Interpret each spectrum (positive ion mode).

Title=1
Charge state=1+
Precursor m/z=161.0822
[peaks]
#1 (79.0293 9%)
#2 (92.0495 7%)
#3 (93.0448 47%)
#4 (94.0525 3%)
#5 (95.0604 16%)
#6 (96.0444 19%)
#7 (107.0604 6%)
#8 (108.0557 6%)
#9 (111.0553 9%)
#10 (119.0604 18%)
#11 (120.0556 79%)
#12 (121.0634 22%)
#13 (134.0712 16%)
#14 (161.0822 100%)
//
The ion is C8H9N4+.
Peak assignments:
  79.0293 C4H3N2+ (loss of C4H6N2)
  92.0495 C6H6N+ (loss of C2H3N3)
  93.0448 C5H5N2+ (loss of C3H4N2)
  95.0604 C5H7N2+ (loss of C3H2N2)
  107.0604 C6H7N2+ (loss of C2H2N2)
  108.0557 C5H6N3+ (loss of C3H3N)
  119.0604 C7H7N2+ (loss of CH2N2)
  120.0556 C6H6N3+ (loss of C2H3N)
  121.0634 C6H7N3+•
  134.0712 C7H8N3+ (loss of HCN)
  161.0822 C8H9N4+ (precursor)

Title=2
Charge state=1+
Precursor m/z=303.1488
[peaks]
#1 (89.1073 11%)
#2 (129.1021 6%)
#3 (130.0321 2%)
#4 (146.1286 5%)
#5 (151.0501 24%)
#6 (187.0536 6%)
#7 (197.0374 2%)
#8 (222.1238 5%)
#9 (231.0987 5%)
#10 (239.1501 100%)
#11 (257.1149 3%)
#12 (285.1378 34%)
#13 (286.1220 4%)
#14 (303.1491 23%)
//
Best ion formula, uncertain: C12H23N4O3S+.
Peak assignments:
  89.1073 C4H13N2+
  129.1021 C6H13N2O+
  146.1286 C6H16N3O+
  151.0501 C7H7N2O2+
  187.0536 C7H11N2O2S+
  222.1238 C11H16N3O2+ (loss of CH7NOS)
  239.1501 C11H19N4O2+ (loss of CH4OS)
  285.1378 C12H21N4O2S+ (loss of H2O)
  286.1220 C12H20N3O3S+ (loss of NH3)
  303.1491 C12H23N4O3S+ (precursor)

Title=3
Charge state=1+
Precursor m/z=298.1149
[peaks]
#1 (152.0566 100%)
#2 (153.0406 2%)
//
The ion is C11H16N5O5+.
Peak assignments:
  152.0566 C5H6N5O+

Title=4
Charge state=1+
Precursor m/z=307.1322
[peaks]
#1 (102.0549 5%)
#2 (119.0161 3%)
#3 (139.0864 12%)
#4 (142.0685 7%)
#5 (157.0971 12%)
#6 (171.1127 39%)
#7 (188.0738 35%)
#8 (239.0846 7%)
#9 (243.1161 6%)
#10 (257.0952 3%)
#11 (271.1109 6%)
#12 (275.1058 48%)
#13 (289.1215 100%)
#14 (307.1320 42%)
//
Ion C12H23N2O5S+, likely [M+H]+ of C12H22N2O5S; structure open. Class: Carboxylic acids and derivatives.
Peak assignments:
  102.0549 C4H8NO2+
  139.0864 C7H11N2O+
  142.0685 C7H12NS+
  157.0971 C7H13N2O2+
  171.1127 C8H15N2O2+
  188.0738 C8H14NO2S+
  239.0846 C11H15N2O2S+ (loss of CH8O3)
  243.1161 C11H19N2O2S+ (loss of CH2O2 + H2O)
  271.1109 C12H19N2O3S+ (loss of 2 H2O)
  275.1058 C11H19N2O4S+ (loss of CH4O)
  289.1215 C12H21N2O4S+ (loss of H2O)
  307.1320 C12H23N2O5S+ (precursor)

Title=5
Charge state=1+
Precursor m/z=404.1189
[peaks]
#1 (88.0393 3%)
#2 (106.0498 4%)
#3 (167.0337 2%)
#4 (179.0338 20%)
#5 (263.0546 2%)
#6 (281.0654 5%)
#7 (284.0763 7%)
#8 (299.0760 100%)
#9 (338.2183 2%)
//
The ion is C16H22NO11+.
Peak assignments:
  179.0338 C9H7O4+
  281.0654 C13H13O7+
  284.0763 C12H14NO7+
  299.0760 C13H15O8+

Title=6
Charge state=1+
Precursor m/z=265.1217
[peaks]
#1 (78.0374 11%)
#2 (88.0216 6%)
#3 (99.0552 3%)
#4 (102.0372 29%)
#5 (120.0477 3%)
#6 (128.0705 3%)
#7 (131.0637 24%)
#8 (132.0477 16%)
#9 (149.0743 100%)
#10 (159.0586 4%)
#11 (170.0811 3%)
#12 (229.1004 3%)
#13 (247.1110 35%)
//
Ion C10H21N2O4S+, likely [M+H]+ of C10H20N2O4S; structure open.
Peak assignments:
  78.0374 C2H8NS+
  88.0216 C3H6NS+
  102.0372 C4H8NS+
  131.0637 C5H11N2S+
  132.0477 C5H10NOS+
  149.0743 C5H13N2OS+
  159.0586 C6H11N2OS+
  247.1110 C10H19N2O3S+ (loss of H2O)

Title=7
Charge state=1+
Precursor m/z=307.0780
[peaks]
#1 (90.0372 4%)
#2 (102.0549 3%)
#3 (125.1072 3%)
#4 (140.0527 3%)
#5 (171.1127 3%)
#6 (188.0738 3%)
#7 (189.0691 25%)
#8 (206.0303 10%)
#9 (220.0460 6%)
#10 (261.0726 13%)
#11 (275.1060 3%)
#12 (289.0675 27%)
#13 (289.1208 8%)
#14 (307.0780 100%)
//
Ion C11H19N2O4S2+, likely [M+H]+ of C11H18N2O4S2; structure open. Class: Carboxylic acids and derivatives.
Peak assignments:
  90.0372 C3H8NS+
  102.0549 C4H8NO2+
  125.1072 C7H13N2+
  140.0527 C7H10NS+
  171.1127 C8H15N2O2+
  188.0738 C8H14NO2S+
  189.0691 C7H13N2O2S+
  206.0303 C7H12NO2S2+
  220.0460 C8H14NO2S2+ (loss of C3H5NO2)
  261.0726 C10H17N2O2S2+ (loss of CH2O2)
  275.1060 C11H19N2O4S+ (loss of S)
  289.0675 C11H17N2O3S2+ (loss of H2O)
  307.0780 C11H19N2O4S2+ (precursor)

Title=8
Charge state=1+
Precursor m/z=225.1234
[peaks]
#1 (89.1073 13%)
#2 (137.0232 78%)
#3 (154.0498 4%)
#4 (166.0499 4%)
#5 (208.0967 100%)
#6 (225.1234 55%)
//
Ion C11H17N2O3+, likely [M+H]+ of C11H16N2O3; structure open.
Possible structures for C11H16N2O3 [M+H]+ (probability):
  N-(4-aminobutyl)-2,5-dihydroxybenzamide, NCCCCNC(=O)c1cc(O)ccc1O, p=0.25
  N-(4-aminobutyl)-2,4-dihydroxybenzamide, NCCCCNC(=O)c1ccc(O)cc1O (in silico), p=0.05
  Aminochelin, NCCCCNC(=O)c1cccc(O)c1O, p=0.04
  none of these, p=0.66
Peak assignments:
  89.1073 C4H13N2+
  137.0232 C7H5O3+ (loss of C4H12N2)
  154.0498 C7H8NO3+ (loss of C4H9N)
  166.0499 C8H8NO3+ (loss of C3H9N)
  208.0967 C11H14NO3+ (loss of NH3)
  225.1234 C11H17N2O3+ (precursor)

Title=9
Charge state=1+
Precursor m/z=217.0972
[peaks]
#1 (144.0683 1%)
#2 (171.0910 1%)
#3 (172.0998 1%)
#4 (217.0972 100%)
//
Ion C12H13N2O2+, likely [M+H]+ of C12H12N2O2; structure open.
Possible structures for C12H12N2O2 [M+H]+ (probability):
  O=C(O)C1CCC2=Nc3ccccc3CN21, p=0.13
  2-[4-(1H-imidazol-2-yl)phenyl]propanoic acid, CC(C(=O)O)c1ccc(-c2ncc[nH]2)cc1, p=0.06
  none of these, p=0.81
Peak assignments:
  144.0683 C9H8N2+•
  171.0910 C11H11N2+ (loss of CH2O2)
  172.0998 C11H12N2+•
  217.0972 C12H13N2O2+ (precursor)

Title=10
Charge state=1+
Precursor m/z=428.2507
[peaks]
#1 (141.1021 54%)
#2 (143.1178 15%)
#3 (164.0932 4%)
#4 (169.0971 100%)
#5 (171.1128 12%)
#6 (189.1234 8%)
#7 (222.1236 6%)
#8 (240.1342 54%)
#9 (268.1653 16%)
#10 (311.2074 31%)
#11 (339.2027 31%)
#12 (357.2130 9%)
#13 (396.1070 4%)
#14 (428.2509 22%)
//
Ion C19H34N5O6+, likely [M+H]+ of C19H33N5O6; structure open.
Possible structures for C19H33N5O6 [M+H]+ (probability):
  CC(N)C(=O)N1CCCC1C(=O)NC(C)C(=O)NC(C(=O)NC(C)C(=O)O)C(C)C (in silico), p=0.22
  none of these, p=0.78
Peak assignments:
  141.1021 C7H13N2O+
  143.1178 C7H15N2O+
  164.0932 C7H10N5+
  169.0971 C8H13N2O2+
  171.1128 C8H15N2O2+
  189.1234 C8H17N2O3+
  222.1236 C11H16N3O2+
  240.1342 C11H18N3O3+
  268.1653 C13H22N3O3+
  311.2074 C15H27N4O3+
  339.2027 C16H27N4O4+ (loss of C3H7NO2)
  357.2130 C16H29N4O5+ (loss of C3H5NO)
  428.2509 C19H34N5O6+ (precursor)

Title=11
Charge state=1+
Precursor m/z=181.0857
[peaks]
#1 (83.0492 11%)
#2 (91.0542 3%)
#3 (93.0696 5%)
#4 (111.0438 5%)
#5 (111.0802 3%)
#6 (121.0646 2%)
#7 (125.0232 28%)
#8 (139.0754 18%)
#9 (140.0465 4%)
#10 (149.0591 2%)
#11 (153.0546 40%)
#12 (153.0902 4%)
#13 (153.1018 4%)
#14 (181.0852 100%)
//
The ion is C10H13O3+.
Peak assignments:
  83.0492 C5H7O+ (loss of C5H6O2)
  91.0542 C7H7+ (loss of C3H6O3)
  93.0696 C7H9+ (loss of C3H4O3)
  111.0438 C6H7O2+ (loss of C4H6O)
  111.0802 C7H11O+ (loss of C3H2O2)
  121.0646 C8H9O+ (loss of C2H4O2)
  125.0232 C6H5O3+ (loss of C4H8)
  139.0754 C8H11O2+ (loss of C2H2O)
  140.0465 C7H8O3+•
  149.0591 C9H9O2+ (loss of CH4O)
  153.0546 C8H9O3+ (loss of C2H4)
  153.0902 C9H13O2+ (loss of CO)
  181.0852 C10H13O3+ (precursor)

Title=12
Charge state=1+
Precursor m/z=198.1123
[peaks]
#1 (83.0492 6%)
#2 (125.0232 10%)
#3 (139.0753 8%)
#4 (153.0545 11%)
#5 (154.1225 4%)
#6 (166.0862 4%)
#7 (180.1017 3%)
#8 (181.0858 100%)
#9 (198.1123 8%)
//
The ion is C10H16NO3+.
Peak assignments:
  83.0492 C5H7O+
  125.0232 C6H5O3+ (loss of C4H11N)
  139.0753 C8H11O2+ (loss of C2H5NO)
  153.0545 C8H9O3+ (loss of C2H7N)
  154.1225 C9H16NO+ (loss of CO2)
  166.0862 C9H12NO2+ (loss of CH4O)
  181.0858 C10H13O3+ (loss of NH3)
  198.1123 C10H16NO3+ (precursor)

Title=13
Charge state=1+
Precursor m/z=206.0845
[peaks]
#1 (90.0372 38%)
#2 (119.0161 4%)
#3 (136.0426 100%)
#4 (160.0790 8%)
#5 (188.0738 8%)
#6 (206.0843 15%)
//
Ion C8H16NO3S+, likely [M+H]+ of C8H15NO3S; structure open.
Possible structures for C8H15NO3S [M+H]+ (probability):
  2-(butanoylamino)-4-sulfanylbutanoic acid, CCCC(=O)NC(CCS)C(=O)O, p=0.43
  2-(2-methylpropanoylamino)-4-sulfanylbutanoic acid, CC(C)C(=O)NC(CCS)C(=O)O, p=0.36
  none of these, p=0.21
Peak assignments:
  90.0372 C3H8NS+
  119.0161 C4H7O2S+ (loss of C4H9NO)
  136.0426 C4H10NO2S+ (loss of C4H6O)
  160.0790 C7H14NOS+ (loss of CH2O2)
  188.0738 C8H14NO2S+ (loss of H2O)
  206.0843 C8H16NO3S+ (precursor)

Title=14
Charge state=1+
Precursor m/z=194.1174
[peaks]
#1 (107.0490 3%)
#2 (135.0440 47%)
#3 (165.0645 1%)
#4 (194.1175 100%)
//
The ion is C11H16NO2+.
Peak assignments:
  107.0490 C7H7O+ (loss of C4H9NO)
  135.0440 C8H7O2+ (loss of C3H9N)
  194.1175 C11H16NO2+ (precursor)

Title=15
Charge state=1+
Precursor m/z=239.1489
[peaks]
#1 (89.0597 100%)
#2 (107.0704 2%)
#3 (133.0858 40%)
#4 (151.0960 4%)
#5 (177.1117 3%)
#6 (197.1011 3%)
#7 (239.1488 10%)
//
The ion is C10H23O6+.
Peak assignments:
  89.0597 C4H9O2+
  133.0858 C6H13O3+
  239.1488 C10H23O6+ (precursor)

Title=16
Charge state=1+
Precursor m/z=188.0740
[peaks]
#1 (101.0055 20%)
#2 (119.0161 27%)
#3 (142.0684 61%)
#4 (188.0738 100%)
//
The ion is C8H14NO2S+.
Possible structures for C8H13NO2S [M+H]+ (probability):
  4-methyl-2-propan-2-yl-5H-1,3-thiazole-4-carboxylic acid, CC(C)C1=NC(C)(C(=O)O)CS1, p=0.26
  CCCC1=NC(C)(C(=O)O)CS1 (in silico), p=0.06
  none of these, p=0.68
Peak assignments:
  101.0055 C4H5OS+ (loss of C4H9NO)
  119.0161 C4H7O2S+ (loss of C4H7N)
  142.0684 C7H12NS+ (loss of CH2O2)
  188.0738 C8H14NO2S+ (precursor)

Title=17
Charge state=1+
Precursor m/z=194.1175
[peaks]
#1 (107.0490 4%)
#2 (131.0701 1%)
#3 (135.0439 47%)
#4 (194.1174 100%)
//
The ion is C11H16NO2+.
Peak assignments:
  107.0490 C7H7O+ (loss of C4H9NO)
  135.0439 C8H7O2+ (loss of C3H9N)
  194.1174 C11H16NO2+ (precursor)

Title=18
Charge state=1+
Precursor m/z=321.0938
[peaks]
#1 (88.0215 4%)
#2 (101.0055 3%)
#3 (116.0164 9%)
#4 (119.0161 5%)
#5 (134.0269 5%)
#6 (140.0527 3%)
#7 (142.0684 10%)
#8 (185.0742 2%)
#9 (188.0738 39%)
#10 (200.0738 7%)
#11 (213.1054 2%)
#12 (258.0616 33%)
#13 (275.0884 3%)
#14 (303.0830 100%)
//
Ion C12H21N2O4S2+, likely [M+H]+ of C12H20N2O4S2; structure open.
Peak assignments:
  88.0215 C3H6NS+
  116.0164 C4H6NOS+
  119.0161 C4H7O2S+
  134.0269 C4H8NO2S+
  142.0684 C7H12NS+
  188.0738 C8H14NO2S+
  200.0738 C9H14NO2S+
  258.0616 C11H16NO2S2+ (loss of CH5NO2)
  303.0830 C12H19N2O3S2+ (loss of H2O)

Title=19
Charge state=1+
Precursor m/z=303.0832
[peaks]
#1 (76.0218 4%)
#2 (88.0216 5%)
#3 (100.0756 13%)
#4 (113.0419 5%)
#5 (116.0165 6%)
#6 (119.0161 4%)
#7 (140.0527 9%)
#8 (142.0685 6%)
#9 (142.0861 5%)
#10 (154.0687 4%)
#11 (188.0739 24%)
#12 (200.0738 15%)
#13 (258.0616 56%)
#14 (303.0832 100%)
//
Best ion formula, uncertain: C12H19N2O3S2+.
Peak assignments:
  76.0218 C2H6NS+
  88.0216 C3H6NS+
  100.0756 C5H10NO+
  113.0419 C6H9S+
  116.0165 C4H6NOS+
  119.0161 C4H7O2S+
  140.0527 C7H10NS+
  142.0685 C7H12NS+
  142.0861 C7H12NO2+
  154.0687 C8H12NS+
  188.0739 C8H14NO2S+
  200.0738 C9H14NO2S+
  258.0616 C11H16NO2S2+ (loss of CH3NO)
  303.0832 C12H19N2O3S2+ (precursor)

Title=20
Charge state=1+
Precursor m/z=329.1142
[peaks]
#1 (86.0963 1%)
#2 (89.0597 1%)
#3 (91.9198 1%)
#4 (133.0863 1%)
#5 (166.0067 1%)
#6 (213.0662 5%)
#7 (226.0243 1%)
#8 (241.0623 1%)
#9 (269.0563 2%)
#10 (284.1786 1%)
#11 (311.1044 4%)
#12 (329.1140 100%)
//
Ion C12H22N2NaO5S+, likely [M+Na]+ of C12H22N2O5S; structure open. This ion alone may not settle the call.
Peak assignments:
  86.0963 C5H12N+
  89.0597 C4H9O2+
  133.0863 C6H13O3+
  213.0662 C7H14N2NaO2S+
  241.0623 C8H14N2NaO3S+ (loss of C4H8O2)
  269.0563 C9H14N2NaO4S+ (loss of C3H8O)
  311.1044 C12H20N2NaO4S+ (loss of H2O)
  329.1140 C12H22N2NaO5S+ (precursor)

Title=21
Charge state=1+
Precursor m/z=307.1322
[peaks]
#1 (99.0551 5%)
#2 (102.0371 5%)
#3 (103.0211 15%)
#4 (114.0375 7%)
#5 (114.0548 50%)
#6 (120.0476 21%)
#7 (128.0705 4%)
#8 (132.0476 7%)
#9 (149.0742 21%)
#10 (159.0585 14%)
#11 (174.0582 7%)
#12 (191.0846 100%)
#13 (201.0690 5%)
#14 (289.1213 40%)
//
Ion C12H23N2O5S+, likely [M+H]+ of C12H22N2O5S; structure open. Class: Carboxylic acids and derivatives.
Peak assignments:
  99.0551 C4H7N2O+
  102.0371 C4H8NS+
  103.0211 C4H7OS+
  114.0375 C5H8NS+
  114.0548 C5H8NO2+
  120.0476 C4H10NOS+
  128.0705 C6H10NO2+
  132.0476 C5H10NOS+
  149.0742 C5H13N2OS+
  159.0585 C6H11N2OS+
  174.0582 C7H12NO2S+
  191.0846 C7H15N2O2S+
  201.0690 C8H13N2O2S+
  289.1213 C12H21N2O4S+ (loss of H2O)

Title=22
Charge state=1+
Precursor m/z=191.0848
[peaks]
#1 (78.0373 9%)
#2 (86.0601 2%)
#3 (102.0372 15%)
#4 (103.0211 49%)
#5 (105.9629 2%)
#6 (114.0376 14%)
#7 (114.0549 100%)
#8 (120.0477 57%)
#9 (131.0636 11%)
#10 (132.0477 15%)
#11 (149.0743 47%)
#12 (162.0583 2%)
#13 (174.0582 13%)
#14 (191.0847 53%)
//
The ion is C7H15N2O2S+.
Peak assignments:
  78.0373 C2H8NS+
  102.0372 C4H8NS+ (loss of C3H7NO2)
  103.0211 C4H7OS+ (loss of C3H8N2O)
  114.0376 C5H8NS+ (loss of C2H7NO2)
  114.0549 C5H8NO2+ (loss of C2H7NS)
  120.0477 C4H10NOS+ (loss of C3H5NO)
  131.0636 C5H11N2S+ (loss of C2H4O2)
  132.0477 C5H10NOS+ (loss of C2H5NO)
  149.0743 C5H13N2OS+ (loss of C2H2O)
  174.0582 C7H12NO2S+ (loss of NH3)
  191.0847 C7H15N2O2S+ (precursor)

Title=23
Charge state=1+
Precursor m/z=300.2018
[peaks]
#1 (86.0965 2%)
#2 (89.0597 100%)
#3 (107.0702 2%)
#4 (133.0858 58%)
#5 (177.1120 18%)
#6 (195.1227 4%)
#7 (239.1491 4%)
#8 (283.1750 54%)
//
Hexaethylene glycol, OCCOCCOCCOCCOCCOCCO; C12H26O7, [M+NH4]+. No standard was run.
Possible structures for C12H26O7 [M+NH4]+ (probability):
  Hexaethylene glycol, OCCOCCOCCOCCOCCOCCO, p=0.95
  none of these, p=0.05
Peak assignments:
  89.0597 C4H9O2+
  133.0858 C6H13O3+
  283.1750 C12H27O7+ (loss of NH3)

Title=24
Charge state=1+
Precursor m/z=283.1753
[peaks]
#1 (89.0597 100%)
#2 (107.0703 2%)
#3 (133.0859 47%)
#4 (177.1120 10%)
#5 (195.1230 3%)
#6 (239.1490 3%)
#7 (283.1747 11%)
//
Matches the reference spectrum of Hexaethylene glycol. Formula C12H26O7, ion [M+H]+, structure OCCOCCOCCOCCOCCOCCO. Isomers are not excluded. Co-elutes with scan 23, which gives this ion as a fragment: possibly formed in the source.
Peak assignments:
  89.0597 C4H9O2+
  133.0859 C6H13O3+
  177.1120 C8H17O4+
  195.1230 C8H19O5+ (loss of C4H8O2)
  239.1490 C10H23O6+ (loss of C2H4O)
  283.1747 C12H27O7+ (precursor)

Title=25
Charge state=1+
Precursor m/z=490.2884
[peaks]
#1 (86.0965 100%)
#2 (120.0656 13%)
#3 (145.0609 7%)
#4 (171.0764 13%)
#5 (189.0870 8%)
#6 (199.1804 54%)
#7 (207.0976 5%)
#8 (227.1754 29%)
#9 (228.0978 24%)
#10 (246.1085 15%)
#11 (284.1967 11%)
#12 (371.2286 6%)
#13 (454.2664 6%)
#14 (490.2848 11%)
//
Ion C21H40N5O8+, likely [M+H]+ of C21H39N5O8; structure open.
Peak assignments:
  86.0965 C5H12N+
  120.0656 C4H10NO3+
  145.0609 C5H9N2O3+
  171.0764 C7H11N2O3+
  189.0870 C7H13N2O4+
  199.1804 C11H23N2O+
  207.0976 C7H15N2O5+
  227.1754 C12H23N2O2+
  228.0978 C9H14N3O4+
  246.1085 C9H16N3O5+
  284.1967 C14H26N3O3+
  371.2286 C17H31N4O5+
  454.2664 C21H36N5O6+ (loss of 2 H2O)
  490.2848 C21H40N5O8+ (precursor)

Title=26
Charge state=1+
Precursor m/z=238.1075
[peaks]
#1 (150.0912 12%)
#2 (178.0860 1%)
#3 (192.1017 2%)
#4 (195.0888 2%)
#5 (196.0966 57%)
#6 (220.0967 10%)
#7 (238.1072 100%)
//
Ion C12H16NO4+, likely [M+H]+ of C12H15NO4; structure open.
Peak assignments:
  150.0912 C9H12NO+ (loss of C3H4O3)
  196.0966 C10H14NO3+ (loss of C2H2O)
  220.0967 C12H14NO3+ (loss of H2O)
  238.1072 C12H16NO4+ (precursor)

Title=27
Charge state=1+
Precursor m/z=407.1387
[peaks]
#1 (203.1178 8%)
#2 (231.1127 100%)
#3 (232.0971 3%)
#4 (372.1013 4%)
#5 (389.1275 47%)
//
Ion C18H23N4O5S+, likely [M+H]+ of C18H22N4O5S; structure open.
Peak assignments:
  203.1178 C12H15N2O+
  231.1127 C13H15N2O2+
  389.1275 C18H21N4O4S+ (loss of H2O)

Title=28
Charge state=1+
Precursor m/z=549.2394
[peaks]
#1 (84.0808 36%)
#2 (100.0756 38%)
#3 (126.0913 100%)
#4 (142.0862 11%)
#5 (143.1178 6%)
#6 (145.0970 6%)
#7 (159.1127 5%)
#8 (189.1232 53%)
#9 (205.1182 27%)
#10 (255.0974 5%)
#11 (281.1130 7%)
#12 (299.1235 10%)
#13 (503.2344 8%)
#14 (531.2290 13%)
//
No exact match. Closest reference: Aerobactin, CC(=O)N(O)CCCCC(NC(=O)CC(O)(CC(=O)NC(CCCCN(O)C(C)=O)C(=O)O)C(=O)O)C(=O)O ([M+H]+ 565.2352), shifted by -15.9949 (-O). Ion C22H37N4O12+, neutral C22H36N4O12. Likely change: one oxygen fewer (a deoxy form). The link is tentative.
Peak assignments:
  84.0808 C5H10N+
  100.0756 C5H10NO+
  126.0913 C7H12NO+
  142.0862 C7H12NO2+
  143.1178 C7H15N2O+
  145.0970 C6H13N2O2+
  159.1127 C7H15N2O2+
  189.1232 C8H17N2O3+
  205.1182 C8H17N2O4+
  255.0974 C11H15N2O5+
  281.1130 C13H17N2O5+
  299.1235 C13H19N2O6+
  503.2344 C21H35N4O10+ (loss of CH2O2)
  531.2290 C22H35N4O11+ (loss of H2O)

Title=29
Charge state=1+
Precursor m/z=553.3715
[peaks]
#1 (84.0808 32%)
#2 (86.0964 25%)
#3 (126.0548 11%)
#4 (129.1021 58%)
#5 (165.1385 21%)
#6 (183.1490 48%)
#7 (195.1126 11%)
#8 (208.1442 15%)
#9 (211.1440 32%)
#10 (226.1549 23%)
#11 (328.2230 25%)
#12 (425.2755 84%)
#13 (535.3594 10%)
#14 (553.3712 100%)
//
Ion C27H49N6O6+, likely [M+H]+ of C27H48N6O6; structure open.
Possible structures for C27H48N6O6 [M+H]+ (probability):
  CC(C)CC(NC(=O)C1CCCN1C(=O)C1CCCN1C(=O)C(N)CCCCN)C(=O)NC(C(=O)O)C(C)C (in silico), p=0.10
  CCC(C)C(NC(=O)C1CCCN1C(=O)C1CCCN1C(=O)C(N)CCCCN)C(=O)NC(C(=O)O)C(C)C (in silico), p=0.04
  none of these, p=0.86
Peak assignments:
  84.0808 C5H10N+
  86.0964 C5H12N+
  126.0548 C6H8NO2+
  129.1021 C6H13N2O+
  165.1385 C10H17N2+
  183.1490 C10H19N2O+
  195.1126 C10H15N2O2+
  208.1442 C11H18N3O+
  211.1440 C11H19N2O2+
  226.1549 C11H20N3O2+
  328.2230 C16H30N3O4+
  425.2755 C21H37N4O5+
  535.3594 C27H47N6O5+ (loss of H2O)
  553.3712 C27H49N6O6+ (precursor)

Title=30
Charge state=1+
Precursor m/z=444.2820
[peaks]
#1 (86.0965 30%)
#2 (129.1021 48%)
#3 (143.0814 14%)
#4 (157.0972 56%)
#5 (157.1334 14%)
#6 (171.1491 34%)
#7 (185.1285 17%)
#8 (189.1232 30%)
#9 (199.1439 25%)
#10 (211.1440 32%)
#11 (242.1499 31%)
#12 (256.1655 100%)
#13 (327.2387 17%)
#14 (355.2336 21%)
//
Ion C20H38N5O6+, likely [M+H]+ of C20H37N5O6; structure open.
Peak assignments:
  86.0965 C5H12N+
  129.1021 C6H13N2O+
  143.0814 C6H11N2O2+
  157.0972 C7H13N2O2+
  157.1334 C8H17N2O+
  171.1491 C9H19N2O+
  185.1285 C9H17N2O2+
  189.1232 C8H17N2O3+
  199.1439 C10H19N2O2+
  211.1440 C11H19N2O2+
  242.1499 C11H20N3O3+
  256.1655 C12H22N3O3+
  327.2387 C16H31N4O3+
  355.2336 C17H31N4O4+ (loss of C3H7NO2)

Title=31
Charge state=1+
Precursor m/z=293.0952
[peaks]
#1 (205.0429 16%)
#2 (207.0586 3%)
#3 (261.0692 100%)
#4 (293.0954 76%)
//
Best ion formula, uncertain: C14H17N2O3S+.
Possible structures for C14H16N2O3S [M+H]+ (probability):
  COC(=O)C(C)Sc1nccn1-c1cccc(OC)c1, p=0.25
  COC(=O)C(C)Sc1nccn1-c1ccc(OC)cc1, p=0.04
  none of these, p=0.71
Peak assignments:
  205.0429 C10H9N2OS+ (loss of C4H8O2)
  261.0692 C13H13N2O2S+ (loss of CH4O)
  293.0954 C14H17N2O3S+ (precursor)

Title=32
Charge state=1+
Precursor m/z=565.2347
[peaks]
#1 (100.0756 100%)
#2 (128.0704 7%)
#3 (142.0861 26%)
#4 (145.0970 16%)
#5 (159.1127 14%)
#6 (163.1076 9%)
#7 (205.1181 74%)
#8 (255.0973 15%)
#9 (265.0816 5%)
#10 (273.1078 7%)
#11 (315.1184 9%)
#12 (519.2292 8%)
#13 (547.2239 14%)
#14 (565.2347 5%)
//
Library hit: Aerobactin; C22H36N4O13; [M+H]+; CC(=O)N(O)CCCCC(NC(=O)CC(O)(CC(=O)NC(CCCCN(O)C(C)=O)C(=O)O)C(=O)O)C(=O)O.
Peak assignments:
  100.0756 C5H10NO+
  128.0704 C6H10NO2+
  142.0861 C7H12NO2+
  145.0970 C6H13N2O2+
  159.1127 C7H15N2O2+
  163.1076 C6H15N2O3+
  205.1181 C8H17N2O4+
  255.0973 C11H15N2O5+
  265.0816 C12H13N2O5+
  273.1078 C11H17N2O6+
  315.1184 C13H19N2O7+
  519.2292 C21H35N4O11+ (loss of CH2O2)
  547.2239 C22H35N4O12+ (loss of H2O)
  565.2347 C22H37N4O13+ (precursor)

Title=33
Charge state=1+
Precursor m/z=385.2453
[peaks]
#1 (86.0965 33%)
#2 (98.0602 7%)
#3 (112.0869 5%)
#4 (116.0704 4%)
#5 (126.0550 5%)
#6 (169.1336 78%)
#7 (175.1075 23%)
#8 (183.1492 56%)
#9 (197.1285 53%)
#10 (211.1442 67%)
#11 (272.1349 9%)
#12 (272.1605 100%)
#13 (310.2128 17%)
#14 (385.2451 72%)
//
Ion C18H33N4O5+, likely [M+H]+ of C18H32N4O5; structure open.
Possible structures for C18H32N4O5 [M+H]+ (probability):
  CCC(C)C(N)C(=O)N1CCCC1C(=O)NC(C(=O)NCC(=O)O)C(C)C (in silico), p=0.07
  CC(C)CC(N)C(=O)N1CCCC1C(=O)NC(C(=O)NCC(=O)O)C(C)C (in silico), p=0.04
  none of these, p=0.89
Peak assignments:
  86.0965 C5H12N+
  98.0602 C5H8NO+
  112.0869 C5H10N3+
  116.0704 C5H10NO2+
  126.0550 C6H8NO2+
  169.1336 C9H17N2O+
  175.1075 C7H15N2O3+
  183.1492 C10H19N2O+
  197.1285 C10H17N2O2+
  211.1442 C11H19N2O2+
  272.1605 C12H22N3O4+
  310.2128 C16H28N3O3+ (loss of C2H5NO2)
  385.2451 C18H33N4O5+ (precursor)
